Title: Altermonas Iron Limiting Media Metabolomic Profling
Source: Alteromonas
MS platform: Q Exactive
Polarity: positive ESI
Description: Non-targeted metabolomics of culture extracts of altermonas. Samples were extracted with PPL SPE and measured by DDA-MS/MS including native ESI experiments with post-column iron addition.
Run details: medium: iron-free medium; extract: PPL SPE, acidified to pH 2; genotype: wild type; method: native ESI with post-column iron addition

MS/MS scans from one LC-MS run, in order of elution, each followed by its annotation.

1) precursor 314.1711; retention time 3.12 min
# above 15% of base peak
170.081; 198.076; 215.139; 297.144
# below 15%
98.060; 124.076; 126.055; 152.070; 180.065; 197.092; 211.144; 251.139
C14H24N3O5+; most likely C14H23N3O5 as [M+H]+. No structure assigned.
Assigned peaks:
  98.060 C5H8NO+
  124.076 C7H10NO+
  152.070 C8H10NO2+
  170.081 C8H12NO3+
  180.065 C9H10NO3+
  197.092 C9H13N2O3+
  198.076 C9H12NO4+
  211.144 C11H19N2O2+
  215.139 C10H19N2O3+
  251.139 C13H19N2O3+
  297.144 C14H21N2O5+
Candidates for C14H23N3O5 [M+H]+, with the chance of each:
  CC(C)C(NC(=O)C1CCCN1C(=O)CCC(N)=O)C(=O)O (in silico) 16%
  other 84%

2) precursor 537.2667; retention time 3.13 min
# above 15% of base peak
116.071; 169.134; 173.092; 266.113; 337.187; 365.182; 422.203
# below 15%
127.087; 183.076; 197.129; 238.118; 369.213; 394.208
C24H37N6O8+; most likely C24H36N6O8 as [M+H]+. No structure assigned.
Assigned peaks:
  116.071 C5H10NO2+
  169.134 C9H17N2O+
  173.092 C7H13N2O3+
  183.076 C8H11N2O3+
  197.129 C10H17N2O2+
  238.118 C11H16N3O3+
  266.113 C12H16N3O4+
  365.182 C17H25N4O5+
  369.213 C17H29N4O5+
  394.208 C18H28N5O5+
  422.203 C19H28N5O6+
Candidates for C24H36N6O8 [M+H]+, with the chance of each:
  CC(C)C(NC(=O)C1CCCN1C(=O)CNC(=O)C1CCC(=O)N1)C(=O)NCC(=O)N1CCCC1C(=O)O (in silico) 15%
  other 85%

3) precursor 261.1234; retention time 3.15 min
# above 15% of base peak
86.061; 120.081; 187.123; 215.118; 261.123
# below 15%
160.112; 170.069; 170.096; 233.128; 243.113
Formula C14H16N2O3, ion [M+H]+. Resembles cyclo(-L-Phe-D-6-Hyp) (O=C1C(Cc2ccccc2)NC(=O)C2(O)CCCN12) but not peak for peak; possibly an isomer.
Assigned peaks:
  86.061 C4H8NO+
  120.081 C8H10N+
  160.112 C11H14N+
  170.096 C12H12N+
  187.123 C12H15N2+
  215.118 C13H15N2O+
  261.123 C14H17N2O3+ precursor

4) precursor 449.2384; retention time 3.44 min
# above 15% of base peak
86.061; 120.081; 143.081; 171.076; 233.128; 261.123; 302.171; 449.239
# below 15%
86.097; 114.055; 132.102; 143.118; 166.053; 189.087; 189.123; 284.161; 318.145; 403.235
C22H33N4O6+; most likely C22H32N4O6 as [M+H]+. No structure assigned.
Assigned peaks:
  86.061 C4H8NO+
  86.097 C5H12N+
  120.081 C8H10N+
  132.102 C6H14NO2+
  143.081 C6H11N2O2+
  143.118 C7H15N2O+
  171.076 C7H11N2O3+
  189.087 C7H13N2O4+
  189.123 C8H17N2O3+
  233.128 C13H17N2O2+
  261.123 C14H17N2O3+
  302.171 C13H24N3O5+
  318.145 C16H20N3O4+
  449.239 C22H33N4O6+ precursor

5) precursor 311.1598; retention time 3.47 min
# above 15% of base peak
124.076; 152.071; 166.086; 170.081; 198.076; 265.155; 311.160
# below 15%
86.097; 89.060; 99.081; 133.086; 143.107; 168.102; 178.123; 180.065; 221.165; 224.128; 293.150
Composition C15H23N2O5+; not identified further.
Assigned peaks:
  86.097 C5H12N+
  89.060 C4H9O2+
  99.081 C6H11O+
  124.076 C7H10NO+
  133.086 C6H13O3+
  143.107 C8H15O2+
  152.071 C8H10NO2+
  166.086 C9H12NO2+
  168.102 C9H14NO2+
  170.081 C8H12NO3+
  178.123 C11H16NO+
  180.065 C9H10NO3+
  198.076 C9H12NO4+
  221.165 C13H21N2O+
  224.128 C12H18NO3+
  265.155 C14H21N2O3+
  293.150 C15H21N2O4+
  311.160 C15H23N2O5+ precursor

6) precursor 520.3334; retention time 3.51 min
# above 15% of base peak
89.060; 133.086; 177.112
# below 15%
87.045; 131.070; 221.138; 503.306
Putatively undecaethylene glycol (C22H46O12, [M+NH4]+): OCCOCCOCCOCCOCCOCCOCCOCCOCCOCCOCCO.
Assigned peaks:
  87.045 C4H7O2+
  89.060 C4H9O2+
  131.070 C6H11O3+
  133.086 C6H13O3+
  177.112 C8H17O4+
  221.138 C10H21O5+
  503.306 C22H47O12+

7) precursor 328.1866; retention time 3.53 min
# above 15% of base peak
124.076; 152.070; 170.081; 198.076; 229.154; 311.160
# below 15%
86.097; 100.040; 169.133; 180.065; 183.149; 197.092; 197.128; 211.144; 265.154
Composition C15H26N3O5+; not identified further.
Assigned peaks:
  86.097 C5H12N+
  124.076 C7H10NO+
  152.070 C8H10NO2+
  169.133 C9H17N2O+
  170.081 C8H12NO3+
  180.065 C9H10NO3+
  197.092 C9H13N2O3+
  197.128 C10H17N2O2+
  198.076 C9H12NO4+
  211.144 C11H19N2O2+
  229.154 C11H21N2O3+
  265.154 C14H21N2O3+
  311.160 C15H23N2O5+

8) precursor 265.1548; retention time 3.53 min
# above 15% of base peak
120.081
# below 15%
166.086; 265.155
Composition C14H21N2O3+; not identified further.
Assigned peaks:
  120.081 C8H10N+
  166.086 C9H12NO2+
  265.155 C14H21N2O3+ precursor

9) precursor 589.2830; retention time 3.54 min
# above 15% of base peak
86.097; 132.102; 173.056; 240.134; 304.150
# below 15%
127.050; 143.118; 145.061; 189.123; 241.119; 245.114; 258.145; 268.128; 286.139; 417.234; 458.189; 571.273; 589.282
C24H41N6O11+; most likely C24H40N6O11 as [M+H]+. No structure assigned.
Assigned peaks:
  86.097 C5H12N+
  127.050 C5H7N2O2+
  132.102 C6H14NO2+
  143.118 C7H15N2O+
  145.061 C5H9N2O3+
  173.056 C6H9N2O4+
  189.123 C8H17N2O3+
  240.134 C11H18N3O3+
  258.145 C11H20N3O4+
  268.128 C12H18N3O4+
  286.139 C12H20N3O5+
  304.150 C12H22N3O6+
  571.273 C24H39N6O10+
  589.282 C24H41N6O11+ precursor

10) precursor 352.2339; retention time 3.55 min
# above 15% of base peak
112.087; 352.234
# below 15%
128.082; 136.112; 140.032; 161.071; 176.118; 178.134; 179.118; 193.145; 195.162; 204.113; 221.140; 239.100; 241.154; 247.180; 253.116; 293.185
Composition C17H30N5O3+; not identified further.
Assigned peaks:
  112.087 C5H10N3+
  128.082 C5H10N3O+
  136.112 C9H14N+
  161.071 C9H9N2O+
  176.118 C10H14N3+
  178.134 C10H16N3+
  179.118 C10H15N2O+
  193.145 C10H17N4+
  204.113 C11H14N3O+
  239.100 C9H13N5O3+•
  241.154 C12H21N2O3+
  247.180 C15H23N2O+
  293.185 C16H25N2O3+
  352.234 C17H30N5O3+ precursor

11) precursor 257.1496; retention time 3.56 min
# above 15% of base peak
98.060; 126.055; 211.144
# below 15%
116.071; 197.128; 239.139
C12H21N2O4+; most likely C12H20N2O4 as [M+H]+. No structure assigned. Class: Carboxylic acids and derivatives.
Assigned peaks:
  98.060 C5H8NO+
  116.071 C5H10NO2+
  126.055 C6H8NO2+
  197.128 C10H17N2O2+
  211.144 C11H19N2O2+
Candidates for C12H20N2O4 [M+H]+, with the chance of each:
  CCC(C)C(NC(=O)CN1CCCC1=O)C(=O)O 16%
  CCC(C)C(NC(=O)C1CCCN1C=O)C(=O)O (in silico) 12%
  other 72%

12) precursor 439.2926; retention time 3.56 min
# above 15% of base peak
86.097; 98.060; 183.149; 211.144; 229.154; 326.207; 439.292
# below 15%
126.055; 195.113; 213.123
C22H39N4O5+; most likely C22H38N4O5 as [M+H]+. No structure assigned.
Assigned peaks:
  86.097 C5H12N+
  98.060 C5H8NO+
  126.055 C6H8NO2+
  183.149 C10H19N2O+
  195.113 C10H15N2O2+
  211.144 C11H19N2O2+
  213.123 C10H17N2O3+
  229.154 C11H21N2O3+
  326.207 C16H28N3O4+
  439.292 C22H39N4O5+ precursor
Candidates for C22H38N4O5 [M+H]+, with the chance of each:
  CC(C)CC(N)C(=O)N1CCCC1C(=O)N1CCCC1C(=O)NC(CC(C)C)C(=O)O 9%
  CCC(C)C(N)C(=O)N1CCCC1C(=O)N1CCCC1C(=O)NC(CC(C)C)C(=O)O (in silico) 7%
  CCC(C)C(NC(=O)C1CCCN1C(=O)C1CCCN1C(=O)C(N)CC(C)C)C(=O)O (in silico) 4%
  CCC(C)C(N)C(=O)N1CCCC1C(=O)N1CCCC1C(=O)NC(C(=O)O)C(C)CC (in silico) 4%
  other 76%

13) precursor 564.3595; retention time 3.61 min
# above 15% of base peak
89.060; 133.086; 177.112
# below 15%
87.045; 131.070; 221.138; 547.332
[M+NH4]+ of dodecaethylene glycol (C24H50O13); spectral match. OCCOCCOCCOCCOCCOCCOCCOCCOCCOCCOCCOCCO.
Assigned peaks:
  87.045 C4H7O2+
  89.060 C4H9O2+
  131.070 C6H11O3+
  133.086 C6H13O3+
  177.112 C8H17O4+
  221.138 C10H21O5+
  547.332 C24H51O13+

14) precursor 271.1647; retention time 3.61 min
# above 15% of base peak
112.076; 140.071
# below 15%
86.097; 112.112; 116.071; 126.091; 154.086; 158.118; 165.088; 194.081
Composition C13H23N2O4+; not identified further.
Assigned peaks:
  112.076 C6H10NO+
  112.112 C7H14N+
  116.071 C5H10NO2+
  126.091 C7H12NO+
  140.071 C7H10NO2+
  154.086 C8H12NO2+
  158.118 C8H16NO2+
  194.081 C10H12NO3+

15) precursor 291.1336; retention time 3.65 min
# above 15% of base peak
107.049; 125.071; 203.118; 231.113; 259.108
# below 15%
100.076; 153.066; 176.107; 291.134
C15H19N2O4+; most likely C15H18N2O4 as [M+H]+. No structure assigned.
Assigned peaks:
  107.049 C7H7O+
  125.071 C6H9N2O+
  153.066 C7H9N2O2+
  176.107 C11H14NO+
  203.118 C12H15N2O+
  231.113 C13H15N2O2+
  259.108 C14H15N2O3+
  291.134 C15H19N2O4+ precursor
Candidates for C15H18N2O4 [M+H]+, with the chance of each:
  COC12CCCN1C(=O)C(Cc1ccc(O)cc1)NC2=O (in silico) 13%
  other 87%

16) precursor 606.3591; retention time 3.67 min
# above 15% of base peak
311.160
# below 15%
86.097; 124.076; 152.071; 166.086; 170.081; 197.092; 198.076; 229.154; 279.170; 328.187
No annotation.

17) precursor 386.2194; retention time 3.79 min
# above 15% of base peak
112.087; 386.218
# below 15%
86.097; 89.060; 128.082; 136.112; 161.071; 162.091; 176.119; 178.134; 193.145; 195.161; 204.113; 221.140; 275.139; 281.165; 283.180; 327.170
C20H28N5O3+; most likely C20H27N5O3 as [M+H]+. No structure assigned.
Assigned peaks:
  86.097 C5H12N+
  112.087 C5H10N3+
  128.082 C5H10N3O+
  136.112 C9H14N+
  161.071 C9H9N2O+
  162.091 C10H12NO+
  176.119 C10H14N3+
  178.134 C10H16N3+
  193.145 C10H17N4+
  195.161 C10H19N4+
  204.113 C11H14N3O+
  275.139 C15H19N2O3+
  281.165 C18H21N2O+
  283.180 C18H23N2O+
  327.170 C19H23N2O3+
  386.218 C20H28N5O3+ precursor

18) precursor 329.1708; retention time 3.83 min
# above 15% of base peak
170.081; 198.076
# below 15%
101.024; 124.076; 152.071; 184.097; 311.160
C15H25N2O6+; most likely C15H24N2O6 as [M+H]+. No structure assigned.
Assigned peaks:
  101.024 C4H5O3+
  170.081 C8H12NO3+
  198.076 C9H12NO4+
  311.160 C15H23N2O5+
Candidates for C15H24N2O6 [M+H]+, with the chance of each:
  CCC(C)C(NC(=O)C1CCCN1C(=O)CCC(=O)O)C(=O)O (in silico) 14%
  CC(C)CC(NC(=O)C1CCCN1C(=O)CCC(=O)O)C(=O)O (in silico) 6%
  other 80%

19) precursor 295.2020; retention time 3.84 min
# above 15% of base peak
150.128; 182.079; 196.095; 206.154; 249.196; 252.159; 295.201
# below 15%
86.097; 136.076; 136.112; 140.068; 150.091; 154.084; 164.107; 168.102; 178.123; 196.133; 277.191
Composition C16H27N2O3+; not identified further.
Assigned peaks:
  86.097 C5H12N+
  136.076 C8H10NO+
  136.112 C9H14N+
  150.091 C9H12NO+
  150.128 C10H16N+
  164.107 C10H14NO+
  168.102 C9H14NO2+
  178.123 C11H16NO+
  206.154 C13H20NO+
  249.196 C15H25N2O+
  252.159 C14H22NO3+
  277.191 C16H25N2O2+
  295.201 C16H27N2O3+ precursor

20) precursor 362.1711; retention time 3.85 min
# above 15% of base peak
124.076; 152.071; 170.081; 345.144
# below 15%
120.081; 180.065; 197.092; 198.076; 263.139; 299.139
Composition C18H24N3O5+; not identified further.
Assigned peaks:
  120.081 C8H10N+
  124.076 C7H10NO+
  152.071 C8H10NO2+
  170.081 C8H12NO3+
  180.065 C9H10NO3+
  197.092 C9H13N2O3+
  198.076 C9H12NO4+
  263.139 C14H19N2O3+
  299.139 C17H19N2O3+
  345.144 C18H21N2O5+

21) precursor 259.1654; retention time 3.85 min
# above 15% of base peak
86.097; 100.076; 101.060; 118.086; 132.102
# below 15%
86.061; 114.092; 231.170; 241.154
C12H23N2O4+; most likely C12H22N2O4 as [M+H]+. No structure assigned. Class: Carboxylic acids and derivatives.
Assigned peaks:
  86.061 C4H8NO+
  86.097 C5H12N+
  100.076 C5H10NO+
  101.060 C5H9O2+
  114.092 C6H12NO+
  118.086 C5H12NO2+
  132.102 C6H14NO2+
  231.170 C11H23N2O3+

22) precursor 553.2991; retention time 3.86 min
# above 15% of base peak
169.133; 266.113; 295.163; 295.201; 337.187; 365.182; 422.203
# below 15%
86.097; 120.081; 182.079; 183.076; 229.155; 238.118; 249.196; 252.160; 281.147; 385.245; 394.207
C25H41N6O8+; most likely C25H40N6O8 as [M+H]+. No structure assigned.
Assigned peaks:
  86.097 C5H12N+
  120.081 C8H10N+
  169.133 C9H17N2O+
  183.076 C8H11N2O3+
  229.155 C11H21N2O3+
  238.118 C11H16N3O3+
  249.196 C15H25N2O+
  252.160 C14H22NO3+
  266.113 C12H16N3O4+
  295.201 C16H27N2O3+
  365.182 C17H25N4O5+
  385.245 C18H33N4O5+
  394.207 C18H28N5O5+
  422.203 C19H28N5O6+

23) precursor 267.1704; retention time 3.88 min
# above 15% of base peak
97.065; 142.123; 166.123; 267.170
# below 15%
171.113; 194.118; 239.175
Composition C14H23N2O3+; not identified further.
Assigned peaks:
  97.065 C6H9O+
  142.123 C8H16NO+
  166.123 C10H16NO+
  171.113 C8H15N2O2+
  239.175 C13H23N2O2+
  267.170 C14H23N2O3+ precursor

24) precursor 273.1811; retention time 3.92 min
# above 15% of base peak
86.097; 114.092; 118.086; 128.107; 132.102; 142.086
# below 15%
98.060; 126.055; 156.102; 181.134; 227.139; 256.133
C13H25N2O4+; most likely C13H24N2O4 as [M+H]+. No structure assigned.
Assigned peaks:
  86.097 C5H12N+
  98.060 C5H8NO+
  114.092 C6H12NO+
  118.086 C5H12NO2+
  126.055 C6H8NO2+
  128.107 C7H14NO+
  132.102 C6H14NO2+
  142.086 C7H12NO2+
  156.102 C8H14NO2+
  181.134 C10H17N2O+
  227.139 C11H19N2O3+
Candidates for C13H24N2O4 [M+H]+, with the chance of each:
  CC(=O)NC(CC(C)C)C(=O)NC(C(=O)O)C(C)C 5%
  CCC(C)C(NC(C)=O)C(=O)NC(C(=O)O)C(C)C (in silico) 5%
  CC(=O)NC(C(=O)NC(CC(C)C)C(=O)O)C(C)C 4%
  other 86%

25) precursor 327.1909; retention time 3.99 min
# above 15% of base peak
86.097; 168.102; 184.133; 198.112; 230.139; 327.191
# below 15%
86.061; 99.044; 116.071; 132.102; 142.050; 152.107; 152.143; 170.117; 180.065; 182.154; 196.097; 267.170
C16H27N2O5+; most likely C16H26N2O5 as [M+H]+. No structure assigned.
Assigned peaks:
  86.061 C4H8NO+
  86.097 C5H12N+
  99.044 C5H7O2+
  116.071 C5H10NO2+
  132.102 C6H14NO2+
  142.050 C6H8NO3+
  152.107 C9H14NO+
  152.143 C10H18N+
  168.102 C9H14NO2+
  170.117 C9H16NO2+
  180.065 C9H10NO3+
  182.154 C11H20NO+
  184.133 C10H18NO2+
  196.097 C10H14NO3+
  198.112 C10H16NO3+
  230.139 C11H20NO4+
  267.170 C14H23N2O3+
  327.191 C16H27N2O5+ precursor

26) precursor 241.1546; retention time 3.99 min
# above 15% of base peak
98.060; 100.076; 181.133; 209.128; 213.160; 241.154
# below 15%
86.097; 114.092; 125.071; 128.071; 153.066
C12H21N2O3+; most likely C12H20N2O3 as [M+H]+. No structure assigned. Class: Carboxylic acids and derivatives.
Assigned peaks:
  86.097 C5H12N+
  98.060 C5H8NO+
  100.076 C5H10NO+
  114.092 C6H12NO+
  125.071 C6H9N2O+
  128.071 C6H10NO2+
  181.133 C10H17N2O+
  209.128 C11H17N2O2+
  213.160 C11H21N2O2+
  241.154 C12H21N2O3+ precursor
Candidates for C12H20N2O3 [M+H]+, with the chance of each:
  Gallaecimonamide B, COC12CCCN1C(=O)C(CC(C)C)NC2=O 21%
  Methylcordysinin A, COC1CCC2C(=O)NC(CC(C)C)C(=O)N12 13%
  other 66%

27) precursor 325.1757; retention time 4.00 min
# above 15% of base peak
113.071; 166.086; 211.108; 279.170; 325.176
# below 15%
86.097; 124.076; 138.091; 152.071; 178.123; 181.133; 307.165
C16H25N2O5+; most likely C16H24N2O5 as [M+H]+. No structure assigned.
Assigned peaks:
  86.097 C5H12N+
  113.071 C5H9N2O+
  124.076 C7H10NO+
  138.091 C8H12NO+
  152.071 C8H10NO2+
  166.086 C9H12NO2+
  178.123 C11H16NO+
  181.133 C10H17N2O+
  211.108 C10H15N2O3+
  279.170 C15H23N2O3+
  307.165 C16H23N2O4+
  325.176 C16H25N2O5+ precursor

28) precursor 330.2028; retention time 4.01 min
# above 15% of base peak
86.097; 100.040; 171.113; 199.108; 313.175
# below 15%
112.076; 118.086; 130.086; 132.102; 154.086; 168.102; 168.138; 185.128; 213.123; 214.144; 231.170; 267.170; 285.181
C15H28N3O5+; most likely C15H27N3O5 as [M+H]+. No structure assigned.
Assigned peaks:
  86.097 C5H12N+
  100.040 C4H6NO2+
  112.076 C6H10NO+
  118.086 C5H12NO2+
  130.086 C6H12NO2+
  132.102 C6H14NO2+
  154.086 C8H12NO2+
  168.102 C9H14NO2+
  168.138 C10H18NO+
  171.113 C8H15N2O2+
  185.128 C9H17N2O2+
  199.108 C9H15N2O3+
  213.123 C10H17N2O3+
  214.144 C11H20NO3+
  231.170 C11H23N2O3+
  285.181 C14H25N2O4+
  313.175 C15H25N2O5+

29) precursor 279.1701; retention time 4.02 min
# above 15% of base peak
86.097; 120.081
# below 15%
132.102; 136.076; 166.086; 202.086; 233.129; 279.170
Composition C15H23N2O3+; not identified further. Possibly an in-source product of 27.
Assigned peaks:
  86.097 C5H12N+
  120.081 C8H10N+
  166.086 C9H12NO2+
  202.086 C12H12NO2+
  233.129 C13H17N2O2+
  279.170 C15H23N2O3+ precursor
